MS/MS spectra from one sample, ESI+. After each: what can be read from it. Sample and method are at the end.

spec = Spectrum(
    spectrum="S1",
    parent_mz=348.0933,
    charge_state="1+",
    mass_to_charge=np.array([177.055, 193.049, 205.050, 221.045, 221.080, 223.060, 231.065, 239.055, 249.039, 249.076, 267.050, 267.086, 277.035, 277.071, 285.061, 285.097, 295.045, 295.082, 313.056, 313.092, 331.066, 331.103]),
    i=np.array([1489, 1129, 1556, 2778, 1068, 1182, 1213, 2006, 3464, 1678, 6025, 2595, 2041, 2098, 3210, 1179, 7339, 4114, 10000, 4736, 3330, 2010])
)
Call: Likely formula C13H14O10 ([M+NH4]+, ion C13H18NO10+). Likely class: Carboxylic acids and derivatives. Observed at 2.3 min.
Peaks:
331.066 = C13H15O10+
313.056 = C13H13O9+
295.045 = C13H11O8+
285.061 = C12H13O8+
277.035 = C13H9O7+
267.050 = C12H11O7+
249.039 = C12H9O6+
239.055 = C11H11O6+
223.060 = C11H11O5+
221.080 = C12H13O4+
221.045 = C11H9O5+
205.050 = C11H9O4+
193.049 = C10H9O4+
177.055 = C10H9O3+

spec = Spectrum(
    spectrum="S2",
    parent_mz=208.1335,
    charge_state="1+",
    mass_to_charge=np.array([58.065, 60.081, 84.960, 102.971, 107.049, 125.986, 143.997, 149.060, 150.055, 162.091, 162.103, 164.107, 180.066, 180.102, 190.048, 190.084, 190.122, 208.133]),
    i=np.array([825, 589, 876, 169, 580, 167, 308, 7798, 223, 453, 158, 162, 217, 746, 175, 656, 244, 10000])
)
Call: Ion formula C12H18NO2+; adduct and structure open. Observed at 2.3 min.
Peaks:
208.133 = C12H18NO2+ (precursor)
180.102 = C10H14NO2+
162.091 = C10H12NO+
149.060 = C9H9O2+
107.049 = C7H7O+
60.081 = C3H10N+
58.065 = C3H8N+

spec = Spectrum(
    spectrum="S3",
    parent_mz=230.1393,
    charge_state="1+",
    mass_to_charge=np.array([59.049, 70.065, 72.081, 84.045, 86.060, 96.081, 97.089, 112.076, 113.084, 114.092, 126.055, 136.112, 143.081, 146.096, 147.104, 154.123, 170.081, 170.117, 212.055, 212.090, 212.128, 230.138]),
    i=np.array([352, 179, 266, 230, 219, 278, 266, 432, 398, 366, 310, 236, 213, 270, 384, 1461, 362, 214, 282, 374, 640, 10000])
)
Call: Ion formula C11H20NO4+; adduct and structure open. Observed at 2.2 min.
Peaks:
230.138 = C11H20NO4+ (precursor)
212.128 = C11H18NO3+
170.117 = C9H16NO2+
170.081 = C8H12NO3+
154.123 = C9H16NO+
147.104 = C10H13N+•
146.096 = C10H12N+
136.112 = C9H14N+
126.055 = C6H8NO2+
114.092 = C6H12NO+
112.076 = C6H10NO+
96.081 = C6H10N+
86.060 = C4H8NO+
84.045 = C4H6NO+
72.081 = C4H10N+
70.065 = C4H8N+
59.049 = C3H7O+

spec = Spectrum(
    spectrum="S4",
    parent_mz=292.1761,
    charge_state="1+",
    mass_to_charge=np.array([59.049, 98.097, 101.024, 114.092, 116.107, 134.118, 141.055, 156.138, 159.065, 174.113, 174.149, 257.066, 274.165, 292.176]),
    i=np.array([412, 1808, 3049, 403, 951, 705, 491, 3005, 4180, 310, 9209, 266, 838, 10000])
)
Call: Likely formula C13H25NO6 ([M+H]+, ion C13H26NO6+). Observed at 2.4 min.
Peaks:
292.176 = C13H26NO6+ (precursor)
274.165 = C13H24NO5+
174.149 = C9H20NO2+
159.065 = C7H11O4+
156.138 = C9H18NO+
141.055 = C7H9O3+
134.118 = C6H16NO2+
116.107 = C6H14NO+
114.092 = C6H12NO+
101.024 = C4H5O3+
98.097 = C6H12N+
59.049 = C3H7O+

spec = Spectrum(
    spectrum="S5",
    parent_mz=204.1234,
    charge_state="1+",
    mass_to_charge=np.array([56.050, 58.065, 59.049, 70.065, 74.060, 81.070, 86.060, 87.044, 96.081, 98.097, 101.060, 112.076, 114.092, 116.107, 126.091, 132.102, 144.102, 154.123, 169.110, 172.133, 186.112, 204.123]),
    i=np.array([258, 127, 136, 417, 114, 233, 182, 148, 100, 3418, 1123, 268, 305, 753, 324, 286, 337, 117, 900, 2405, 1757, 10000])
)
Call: Ion formula C9H18NO4+; adduct and structure open. Observed at 2.4 min.
Peaks:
204.123 = C9H18NO4+ (precursor)
186.112 = C9H16NO3+
144.102 = C7H14NO2+
132.102 = C6H14NO2+
126.091 = C7H12NO+
116.107 = C6H14NO+
114.092 = C6H12NO+
112.076 = C6H10NO+
101.060 = C5H9O2+
98.097 = C6H12N+
87.044 = C4H7O2+
86.060 = C4H8NO+
81.070 = C6H9+
70.065 = C4H8N+
56.050 = C3H6N+

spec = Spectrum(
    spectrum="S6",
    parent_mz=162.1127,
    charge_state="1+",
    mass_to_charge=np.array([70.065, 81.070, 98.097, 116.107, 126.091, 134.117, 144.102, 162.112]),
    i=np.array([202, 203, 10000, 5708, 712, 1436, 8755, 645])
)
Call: Ion formula C7H16NO3+; adduct and structure open. Likely class: Carboxylic acids and derivatives. Observed at 2.3 min.
Peaks:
162.112 = C7H16NO3+ (precursor)
144.102 = C7H14NO2+
134.117 = C6H16NO2+
126.091 = C7H12NO+
116.107 = C6H14NO+
98.097 = C6H12N+

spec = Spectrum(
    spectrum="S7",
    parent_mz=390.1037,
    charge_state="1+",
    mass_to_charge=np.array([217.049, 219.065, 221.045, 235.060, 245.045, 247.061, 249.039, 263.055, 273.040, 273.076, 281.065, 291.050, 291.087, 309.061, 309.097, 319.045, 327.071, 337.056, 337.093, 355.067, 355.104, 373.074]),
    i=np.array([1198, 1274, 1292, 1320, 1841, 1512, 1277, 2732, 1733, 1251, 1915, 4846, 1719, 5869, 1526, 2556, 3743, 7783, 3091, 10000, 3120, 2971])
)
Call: Likely formula C15H16O11 ([M+NH4]+, ion C15H20NO11+). Observed at 2.3 min.
Peaks:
355.067 = C15H15O10+
337.056 = C15H13O9+
327.071 = C14H15O9+
319.045 = C15H11O8+
309.061 = C14H13O8+
291.050 = C14H11O7+
281.065 = C13H13O7+
273.040 = C14H9O6+
263.055 = C13H11O6+
249.039 = C12H9O6+
247.061 = C13H11O5+
245.045 = C13H9O5+
235.060 = C12H11O5+
221.045 = C11H9O5+
219.065 = C12H11O4+
217.049 = C12H9O4+

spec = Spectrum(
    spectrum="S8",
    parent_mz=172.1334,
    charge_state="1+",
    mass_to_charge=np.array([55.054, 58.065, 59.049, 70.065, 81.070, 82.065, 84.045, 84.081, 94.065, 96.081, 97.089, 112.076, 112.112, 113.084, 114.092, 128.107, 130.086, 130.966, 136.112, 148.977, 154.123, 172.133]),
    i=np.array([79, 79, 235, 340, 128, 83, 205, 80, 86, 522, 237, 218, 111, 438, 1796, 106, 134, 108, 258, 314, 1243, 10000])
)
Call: Ion formula C9H18NO2+; adduct and structure open. May be an in-source fragment. Observed at 2.3 min.
Peaks:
172.133 = C9H18NO2+ (precursor)
154.123 = C9H16NO+
136.112 = C9H14N+
130.086 = C6H12NO2+
128.107 = C7H14NO+
114.092 = C6H12NO+
112.112 = C7H14N+
112.076 = C6H10NO+
96.081 = C6H10N+
94.065 = C6H8N+
84.081 = C5H10N+
84.045 = C4H6NO+
82.065 = C5H8N+
81.070 = C6H9+
70.065 = C4H8N+
59.049 = C3H7O+
58.065 = C3H8N+
55.054 = C4H7+

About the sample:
Source given for the study: Cyanobacteria
Mass spectrometer: Q Exactive
Study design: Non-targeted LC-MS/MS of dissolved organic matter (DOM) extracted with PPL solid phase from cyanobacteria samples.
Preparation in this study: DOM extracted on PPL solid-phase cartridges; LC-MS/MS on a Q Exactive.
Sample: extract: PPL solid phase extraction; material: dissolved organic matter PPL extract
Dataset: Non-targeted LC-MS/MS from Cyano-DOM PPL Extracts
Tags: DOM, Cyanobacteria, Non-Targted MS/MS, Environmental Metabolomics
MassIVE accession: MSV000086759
